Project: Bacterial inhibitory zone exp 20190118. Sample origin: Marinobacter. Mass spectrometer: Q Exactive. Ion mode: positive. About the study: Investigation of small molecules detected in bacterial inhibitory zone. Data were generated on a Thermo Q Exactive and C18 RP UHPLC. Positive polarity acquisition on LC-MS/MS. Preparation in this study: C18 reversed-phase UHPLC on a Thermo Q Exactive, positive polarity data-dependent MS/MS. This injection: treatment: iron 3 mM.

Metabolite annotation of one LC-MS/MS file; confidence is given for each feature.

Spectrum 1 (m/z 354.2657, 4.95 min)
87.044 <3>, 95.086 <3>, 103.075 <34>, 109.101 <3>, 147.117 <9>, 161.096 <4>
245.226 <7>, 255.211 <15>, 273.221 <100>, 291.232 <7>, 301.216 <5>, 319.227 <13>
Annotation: Ion C20H36NO4+, likely [M+NH4]+ of C20H32O4; structure open. Estimated probability 0.95.
Peaks:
- 319.227 C20H31O3+
- 301.216 C20H29O2+
- 291.232 C19H31O2+
- 273.221 C19H29O+
- 255.211 C19H27+
- 245.226 C18H29+
- 161.096 C11H13O+
- 147.117 C11H15+
- 103.075 C5H11O2+

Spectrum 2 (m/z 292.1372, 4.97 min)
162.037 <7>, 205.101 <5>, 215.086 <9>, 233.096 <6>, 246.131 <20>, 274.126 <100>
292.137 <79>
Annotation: Ion C16H22NO2S+, likely [M+H]+ of C16H21NO2S; structure open. Estimated probability 0.99.
Peaks:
- 292.137 C16H22NO2S+ (precursor)
- 274.126 C16H20NOS+
- 246.131 C15H20NS+
- 205.101 C16H13+
- 162.037 C9H8NS+
Candidates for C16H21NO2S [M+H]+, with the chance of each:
- O=C(O)CCCCCCCCc1nc2ccccc2s1 (in silico), p=0.22
- other, p=0.78

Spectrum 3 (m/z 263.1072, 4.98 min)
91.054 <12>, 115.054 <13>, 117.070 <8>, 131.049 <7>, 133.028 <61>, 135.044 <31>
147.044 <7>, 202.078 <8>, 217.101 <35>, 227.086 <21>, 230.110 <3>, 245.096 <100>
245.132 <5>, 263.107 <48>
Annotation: The ion is C18H15O2+. Estimated probability 1.00.
Peaks:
- 263.107 C18H15O2+ (precursor)
- 245.096 C18H13O+
- 227.086 C18H11+
- 217.101 C17H13+
- 147.044 C9H7O2+
- 135.044 C8H7O2+
- 133.028 C8H5O2+
- 131.049 C9H7O+
- 117.070 C9H9+
- 115.054 C9H7+
- 91.054 C7H7+

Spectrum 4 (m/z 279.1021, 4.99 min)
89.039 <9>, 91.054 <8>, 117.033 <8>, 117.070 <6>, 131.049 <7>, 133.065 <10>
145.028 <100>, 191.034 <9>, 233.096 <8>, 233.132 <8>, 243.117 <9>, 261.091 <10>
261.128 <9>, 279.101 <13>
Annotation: The ion is C18H15O3+. Estimated probability 1.00.
Peaks:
- 279.101 C18H15O3+ (precursor)
- 261.091 C18H13O2+
- 233.096 C17H13O+
- 145.028 C9H5O2+
- 133.065 C9H9O+
- 131.049 C9H7O+
- 117.070 C9H9+
- 117.033 C8H5O+
- 91.054 C7H7+
- 89.039 C7H5+

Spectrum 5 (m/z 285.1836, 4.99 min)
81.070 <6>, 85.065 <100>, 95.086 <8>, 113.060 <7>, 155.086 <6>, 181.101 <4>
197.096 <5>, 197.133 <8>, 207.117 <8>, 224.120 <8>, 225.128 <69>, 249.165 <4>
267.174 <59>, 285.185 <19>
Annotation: The ion is C19H25O2+. Estimated probability 1.00.
Peaks:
- 285.185 C19H25O2+ (precursor)
- 267.174 C19H23O+
- 225.128 C16H17O+
- 207.117 C16H15+
- 197.133 C15H17+
- 197.096 C14H13O+
- 155.086 C12H11+
- 113.060 C6H9O2+
- 95.086 C7H11+
- 85.065 C5H9O+
- 81.070 C6H9+

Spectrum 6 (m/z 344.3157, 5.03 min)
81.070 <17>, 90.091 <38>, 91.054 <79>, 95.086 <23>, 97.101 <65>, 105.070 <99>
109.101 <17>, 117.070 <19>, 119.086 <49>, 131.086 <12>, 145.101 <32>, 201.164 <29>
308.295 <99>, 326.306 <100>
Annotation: Ion C20H42NO3+, likely [M+H]+ of C20H41NO3; structure open. Estimated probability 0.95.
Peaks:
- 326.306 C20H40NO2+
- 308.295 C20H38NO+
- 145.101 C11H13+
- 131.086 C10H11+
- 119.086 C9H11+
- 117.070 C9H9+
- 109.101 C8H13+
- 105.070 C8H9+
- 97.101 C7H13+
- 95.086 C7H11+
- 91.054 C7H7+
- 90.091 C4H12NO+
- 81.070 C6H9+

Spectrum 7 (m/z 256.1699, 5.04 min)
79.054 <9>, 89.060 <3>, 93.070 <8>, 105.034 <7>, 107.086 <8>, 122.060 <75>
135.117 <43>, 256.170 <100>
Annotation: The ion is C17H22NO+. Estimated probability 1.00.
Peaks:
- 256.170 C17H22NO+ (precursor)
- 135.117 C10H15+
- 122.060 C7H8NO+
- 107.086 C8H11+
- 105.034 C7H5O+
- 93.070 C7H9+
- 79.054 C6H7+

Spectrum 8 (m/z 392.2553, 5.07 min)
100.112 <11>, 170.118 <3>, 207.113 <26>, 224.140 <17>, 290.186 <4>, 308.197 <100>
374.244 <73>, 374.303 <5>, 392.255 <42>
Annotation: The ion is C21H34N3O4+. Estimated probability 1.00.
Peaks:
- 392.255 C21H34N3O4+ (precursor)
- 374.244 C21H32N3O3+
- 308.197 C16H26N3O3+
- 224.140 C11H18N3O2+
- 207.113 C11H15N2O2+
- 100.112 C6H14N+

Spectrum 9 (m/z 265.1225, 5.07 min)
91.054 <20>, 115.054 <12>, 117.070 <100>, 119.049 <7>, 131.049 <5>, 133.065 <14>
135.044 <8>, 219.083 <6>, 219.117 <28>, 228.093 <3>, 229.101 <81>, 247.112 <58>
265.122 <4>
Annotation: The ion is C18H17O2+. Estimated probability 1.00.
Peaks:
- 265.122 C18H17O2+ (precursor)
- 247.112 C18H15O+
- 229.101 C18H13+
- 219.117 C17H15+
- 135.044 C8H7O2+
- 133.065 C9H9O+
- 131.049 C9H7O+
- 119.049 C8H7O+
- 117.070 C9H9+
- 115.054 C9H7+
- 91.054 C7H7+

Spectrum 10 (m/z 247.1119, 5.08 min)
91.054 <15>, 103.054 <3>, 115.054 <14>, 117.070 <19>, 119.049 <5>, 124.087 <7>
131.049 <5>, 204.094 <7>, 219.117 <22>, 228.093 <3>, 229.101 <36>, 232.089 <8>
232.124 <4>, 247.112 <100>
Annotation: The ion is C18H15O+. Estimated probability 1.00.
Peaks:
- 247.112 C18H15O+ (precursor)
- 232.089 C17H12O+•
- 229.101 C18H13+
- 219.117 C17H15+
- 204.094 C16H12+•
- 131.049 C9H7O+
- 119.049 C8H7O+
- 117.070 C9H9+
- 115.054 C9H7+
- 103.054 C8H7+
- 91.054 C7H7+

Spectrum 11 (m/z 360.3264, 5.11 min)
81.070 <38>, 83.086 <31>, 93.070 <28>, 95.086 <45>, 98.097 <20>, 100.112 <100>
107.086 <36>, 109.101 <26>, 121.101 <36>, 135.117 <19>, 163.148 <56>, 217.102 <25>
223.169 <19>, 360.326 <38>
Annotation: Ion C24H42NO+, likely [M+H]+ of C24H41NO; structure open. Estimated probability 0.86.
Peaks:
- 360.326 C24H42NO+ (precursor)
- 163.148 C12H19+
- 135.117 C10H15+
- 121.101 C9H13+
- 109.101 C8H13+
- 107.086 C8H11+
- 100.112 C6H14N+
- 98.097 C6H12N+
- 95.086 C7H11+
- 93.070 C7H9+
- 83.086 C6H11+
- 81.070 C6H9+

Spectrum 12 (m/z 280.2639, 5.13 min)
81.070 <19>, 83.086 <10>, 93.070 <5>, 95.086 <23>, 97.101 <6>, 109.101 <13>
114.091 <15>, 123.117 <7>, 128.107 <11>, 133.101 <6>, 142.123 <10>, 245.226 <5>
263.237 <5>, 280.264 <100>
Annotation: The ion is C18H34NO+. Estimated probability 0.99.
Peaks:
- 280.264 C18H34NO+ (precursor)
- 263.237 C18H31O+
- 245.226 C18H29+
- 142.123 C8H16NO+
- 133.101 C10H13+
- 128.107 C7H14NO+
- 123.117 C9H15+
- 114.091 C6H12NO+
- 109.101 C8H13+
- 97.101 C7H13+
- 95.086 C7H11+
- 93.070 C7H9+
- 83.086 C6H11+
- 81.070 C6H9+

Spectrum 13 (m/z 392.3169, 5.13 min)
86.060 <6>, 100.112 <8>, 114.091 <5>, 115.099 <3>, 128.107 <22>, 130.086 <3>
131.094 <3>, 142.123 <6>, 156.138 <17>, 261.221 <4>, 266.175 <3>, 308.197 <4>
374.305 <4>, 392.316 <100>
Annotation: Ion formula probably C24H42NO3+. Estimated probability 0.72.
Peaks:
- 392.316 C24H42NO3+ (precursor)
- 374.305 C24H40NO2+
- 266.175 C15H24NO3+
- 261.221 C18H29O+
- 156.138 C9H18NO+
- 142.123 C8H16NO+
- 130.086 C6H12NO2+
- 128.107 C7H14NO+
- 114.091 C6H12NO+
- 100.112 C6H14N+
- 86.060 C4H8NO+

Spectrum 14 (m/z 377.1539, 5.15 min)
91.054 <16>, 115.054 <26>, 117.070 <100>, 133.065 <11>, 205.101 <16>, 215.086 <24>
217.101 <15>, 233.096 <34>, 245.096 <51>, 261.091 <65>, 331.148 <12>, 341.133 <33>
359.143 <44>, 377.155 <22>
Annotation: The ion is C27H21O2+. Estimated probability 0.97.
Peaks:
- 377.155 C27H21O2+ (precursor)
- 359.143 C27H19O+
- 341.133 C27H17+
- 331.148 C26H19+
- 261.091 C18H13O2+
- 245.096 C18H13O+
- 233.096 C17H13O+
- 217.101 C17H13+
- 215.086 C17H11+
- 205.101 C16H13+
- 133.065 C9H9O+
- 117.070 C9H9+
- 115.054 C9H7+
- 91.054 C7H7+

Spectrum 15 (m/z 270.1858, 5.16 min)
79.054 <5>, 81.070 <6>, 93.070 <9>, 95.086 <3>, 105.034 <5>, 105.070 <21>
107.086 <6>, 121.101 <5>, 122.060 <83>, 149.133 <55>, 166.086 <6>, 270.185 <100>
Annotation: Ion C18H24NO+, likely [M+H]+ of C18H23NO; structure open. Estimated probability 0.99.
Peaks:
- 270.185 C18H24NO+ (precursor)
- 149.133 C11H17+
- 122.060 C7H8NO+
- 121.101 C9H13+
- 107.086 C8H11+
- 105.070 C8H9+
- 105.034 C7H5O+
- 93.070 C7H9+
- 81.070 C6H9+
- 79.054 C6H7+

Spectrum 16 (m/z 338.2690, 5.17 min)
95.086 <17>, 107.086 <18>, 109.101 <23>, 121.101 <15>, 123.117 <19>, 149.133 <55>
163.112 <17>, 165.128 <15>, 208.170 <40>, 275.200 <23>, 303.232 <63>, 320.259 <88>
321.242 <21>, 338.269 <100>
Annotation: The ion is C20H36NO3+. Estimated probability 1.00.
Peaks:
- 338.269 C20H36NO3+ (precursor)
- 321.242 C20H33O3+
- 320.259 C20H34NO2+
- 303.232 C20H31O2+
- 275.200 C18H27O2+
- 208.170 C13H22NO+
- 165.128 C11H17O+
- 163.112 C11H15O+
- 149.133 C11H17+
- 123.117 C9H15+
- 121.101 C9H13+
- 109.101 C8H13+
- 107.086 C8H11+
- 95.086 C7H11+

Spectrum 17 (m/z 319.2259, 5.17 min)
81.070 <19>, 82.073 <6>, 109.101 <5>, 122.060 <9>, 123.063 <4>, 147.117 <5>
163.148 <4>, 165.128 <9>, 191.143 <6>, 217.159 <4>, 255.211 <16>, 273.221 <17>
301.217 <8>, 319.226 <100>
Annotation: Ion C20H31O3+, likely [M+H]+ of C20H30O3; structure open. Estimated probability 0.84.
Peaks:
- 319.226 C20H31O3+ (precursor)
- 301.217 C20H29O2+
- 273.221 C19H29O+
- 255.211 C19H27+
- 217.159 C15H21O+
- 191.143 C13H19O+
- 165.128 C11H17O+
- 163.148 C12H19+
- 147.117 C11H15+
- 109.101 C8H13+
- 81.070 C6H9+
Candidates, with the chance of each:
- Isosteviol, CC12CCC3C(CCC4C(C)(C(=O)O)CCCC34C)(CC1=O)C2 as [M+H]+, p=0.39
- Steviol, C=C1CC23CCC4C(C)(C(=O)O)CCCC4(C)C2CCC1(O)C3 as [M+H]+, p=0.08
- C=C1CCC2C(C)(C(=O)O)CCCC2(C)C1CCC(=CCO)CO as [M+H-H2O]+, p=0.06
- other, p=0.47

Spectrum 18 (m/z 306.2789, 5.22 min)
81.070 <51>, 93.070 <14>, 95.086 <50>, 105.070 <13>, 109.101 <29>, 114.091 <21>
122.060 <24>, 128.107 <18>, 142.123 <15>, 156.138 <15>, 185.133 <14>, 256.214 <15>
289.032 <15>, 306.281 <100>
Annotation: Ion C20H36NO+, likely [M+H]+ of C20H35NO; structure open. Estimated probability 0.83.
Peaks:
- 306.281 C20H36NO+ (precursor)
- 156.138 C9H18NO+
- 142.123 C8H16NO+
- 128.107 C7H14NO+
- 122.060 C7H8NO+
- 114.091 C6H12NO+
- 109.101 C8H13+
- 105.070 C8H9+
- 95.086 C7H11+
- 93.070 C7H9+
- 81.070 C6H9+

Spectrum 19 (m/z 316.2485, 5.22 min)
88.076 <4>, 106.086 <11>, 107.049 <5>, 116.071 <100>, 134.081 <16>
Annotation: The ion is C17H34NO4+. Estimated probability 1.00.
Peaks:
- 134.081 C5H12NO3+
- 116.071 C5H10NO2+
- 107.049 C7H7O+
- 106.086 C4H12NO2+

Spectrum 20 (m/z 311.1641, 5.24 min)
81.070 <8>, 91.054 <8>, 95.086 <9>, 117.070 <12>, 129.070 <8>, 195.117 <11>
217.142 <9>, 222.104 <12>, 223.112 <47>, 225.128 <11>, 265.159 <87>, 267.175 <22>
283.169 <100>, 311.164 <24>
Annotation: The ion is C20H23O3+. Estimated probability 0.97.
Peaks:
- 311.164 C20H23O3+ (precursor)
- 283.169 C19H23O2+
- 267.175 C19H23O+
- 265.159 C19H21O+
- 225.128 C16H17O+
- 223.112 C16H15O+
- 222.104 C16H14O+•
- 195.117 C15H15+
- 129.070 C10H9+
- 117.070 C9H9+
- 95.086 C7H11+
- 91.054 C7H7+
- 81.070 C6H9+

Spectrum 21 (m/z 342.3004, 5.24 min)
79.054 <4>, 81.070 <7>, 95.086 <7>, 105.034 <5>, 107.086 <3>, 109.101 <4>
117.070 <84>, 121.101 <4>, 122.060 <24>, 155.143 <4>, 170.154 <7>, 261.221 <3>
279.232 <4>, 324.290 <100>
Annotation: Ion C20H40NO3+, likely [M+H]+ of C20H39NO3; structure open. Estimated probability 0.93.
Peaks:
- 324.290 C20H38NO2+
- 170.154 C10H20NO+
- 155.143 C10H19O+
- 122.060 C7H8NO+
- 117.070 C9H9+
- 105.034 C7H5O+
- 95.086 C7H11+
- 81.070 C6H9+

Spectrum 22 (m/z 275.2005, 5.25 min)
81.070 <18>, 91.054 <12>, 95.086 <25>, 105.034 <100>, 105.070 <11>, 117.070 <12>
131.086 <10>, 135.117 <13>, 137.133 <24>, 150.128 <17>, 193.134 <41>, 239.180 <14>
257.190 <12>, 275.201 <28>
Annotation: The ion is C18H27O2+. Estimated probability 0.99.
Peaks:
- 275.201 C18H27O2+ (precursor)
- 257.190 C18H25O+
- 239.180 C18H23+
- 137.133 C10H17+
- 135.117 C10H15+
- 131.086 C10H11+
- 117.070 C9H9+
- 105.070 C8H9+
- 105.034 C7H5O+
- 95.086 C7H11+
- 91.054 C7H7+
- 81.070 C6H9+

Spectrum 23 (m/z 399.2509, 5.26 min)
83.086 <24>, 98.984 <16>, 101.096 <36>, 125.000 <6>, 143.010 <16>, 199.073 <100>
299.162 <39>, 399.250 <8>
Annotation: Neutral formula C18H39O7P ([M+H]+); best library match Tri(butoxyethyl)phosphate, SMILES CCCCOCCOP(=O)(OCCOCCCC)OCCOCCCC.
Peaks:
- 399.250 C18H40O7P+ (precursor)
- 299.162 C12H28O6P+
- 199.073 C6H16O5P+
- 143.010 C2H8O5P+
- 125.000 C2H6O4P+
- 101.096 C6H13O+
- 98.984 H4O4P+
- 83.086 C6H11+

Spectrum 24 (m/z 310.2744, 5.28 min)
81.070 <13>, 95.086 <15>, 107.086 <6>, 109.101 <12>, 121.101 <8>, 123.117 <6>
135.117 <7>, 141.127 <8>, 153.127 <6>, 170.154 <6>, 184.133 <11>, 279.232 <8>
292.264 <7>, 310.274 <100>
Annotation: The ion is C19H36NO2+. Estimated probability 0.99.
Peaks:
- 310.274 C19H36NO2+ (precursor)
- 292.264 C19H34NO+
- 279.232 C18H31O2+
- 184.133 C10H18NO2+
- 170.154 C10H20NO+
- 153.127 C10H17O+
- 141.127 C9H17O+
- 135.117 C10H15+
- 123.117 C9H15+
- 121.101 C9H13+
- 109.101 C8H13+
- 107.086 C8H11+
- 95.086 C7H11+
- 81.070 C6H9+

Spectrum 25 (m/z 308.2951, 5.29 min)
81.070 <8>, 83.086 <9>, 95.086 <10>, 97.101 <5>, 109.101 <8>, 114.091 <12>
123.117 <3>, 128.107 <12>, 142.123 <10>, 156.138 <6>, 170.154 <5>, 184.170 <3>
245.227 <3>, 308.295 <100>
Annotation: Ion C20H38NO+, likely [M+H]+ of C20H37NO; structure open. Class: Fatty Acyls. Estimated probability 0.78.
Peaks:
- 308.295 C20H38NO+ (precursor)
- 245.227 C18H29+
- 184.170 C11H22NO+
- 170.154 C10H20NO+
- 156.138 C9H18NO+
- 142.123 C8H16NO+
- 128.107 C7H14NO+
- 123.117 C9H15+
- 114.091 C6H12NO+
- 109.101 C8H13+
- 97.101 C7H13+
- 95.086 C7H11+
- 83.086 C6H11+
- 81.070 C6H9+

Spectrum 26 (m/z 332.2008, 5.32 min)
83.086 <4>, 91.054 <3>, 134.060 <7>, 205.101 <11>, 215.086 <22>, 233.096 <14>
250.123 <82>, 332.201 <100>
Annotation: The ion is C23H26NO+. Estimated probability 0.99.
Peaks:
- 332.201 C23H26NO+ (precursor)
- 250.123 C17H16NO+
- 233.096 C17H13O+
- 215.086 C17H11+
- 205.101 C16H13+
- 134.060 C8H8NO+
- 83.086 C6H11+

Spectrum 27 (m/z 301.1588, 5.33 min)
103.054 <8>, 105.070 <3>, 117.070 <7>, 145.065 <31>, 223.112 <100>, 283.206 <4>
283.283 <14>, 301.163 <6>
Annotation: Ion formula probably C22H21O+. Estimated probability 0.84.
Peaks:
- 223.112 C16H15O+
- 145.065 C10H9O+
- 117.070 C9H9+
- 103.054 C8H7+

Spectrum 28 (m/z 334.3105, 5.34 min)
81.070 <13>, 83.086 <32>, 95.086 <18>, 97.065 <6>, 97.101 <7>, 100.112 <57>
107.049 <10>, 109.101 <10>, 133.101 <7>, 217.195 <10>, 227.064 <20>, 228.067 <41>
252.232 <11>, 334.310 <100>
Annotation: The ion is C22H40NO+. Estimated probability 0.91.
Peaks:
- 334.310 C22H40NO+ (precursor)
- 252.232 C16H30NO+
- 217.195 C16H25+
- 133.101 C10H13+
- 109.101 C8H13+
- 107.049 C7H7O+
- 100.112 C6H14N+
- 97.101 C7H13+
- 97.065 C6H9O+
- 95.086 C7H11+
- 83.086 C6H11+
- 81.070 C6H9+

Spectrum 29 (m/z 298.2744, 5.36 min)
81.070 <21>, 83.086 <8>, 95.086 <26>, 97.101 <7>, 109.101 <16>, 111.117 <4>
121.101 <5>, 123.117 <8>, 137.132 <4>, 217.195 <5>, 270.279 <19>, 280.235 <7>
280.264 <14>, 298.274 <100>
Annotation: The ion is C18H36NO2+. Estimated probability 1.00.
Peaks:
- 298.274 C18H36NO2+ (precursor)
- 280.264 C18H34NO+
- 270.279 C17H36NO+
- 217.195 C16H25+
- 137.132 C10H17+
- 123.117 C9H15+
- 121.101 C9H13+
- 111.117 C8H15+
- 109.101 C8H13+
- 97.101 C7H13+
- 95.086 C7H11+
- 83.086 C6H11+
- 81.070 C6H9+

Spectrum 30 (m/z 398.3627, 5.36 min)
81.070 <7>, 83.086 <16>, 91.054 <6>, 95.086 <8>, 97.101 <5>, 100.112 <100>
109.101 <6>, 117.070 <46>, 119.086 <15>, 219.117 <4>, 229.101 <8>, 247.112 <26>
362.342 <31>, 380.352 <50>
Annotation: Ion C24H48NO3+, likely [M+H]+ of C24H47NO3; structure open. Class: Fatty Acyls. Estimated probability 0.97.
Peaks:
- 380.352 C24H46NO2+
- 362.342 C24H44NO+
- 119.086 C9H11+
- 117.070 C9H9+
- 109.101 C8H13+
- 100.112 C6H14N+
- 97.101 C7H13+
- 95.086 C7H11+
- 91.054 C7H7+
- 83.086 C6H11+
- 81.070 C6H9+
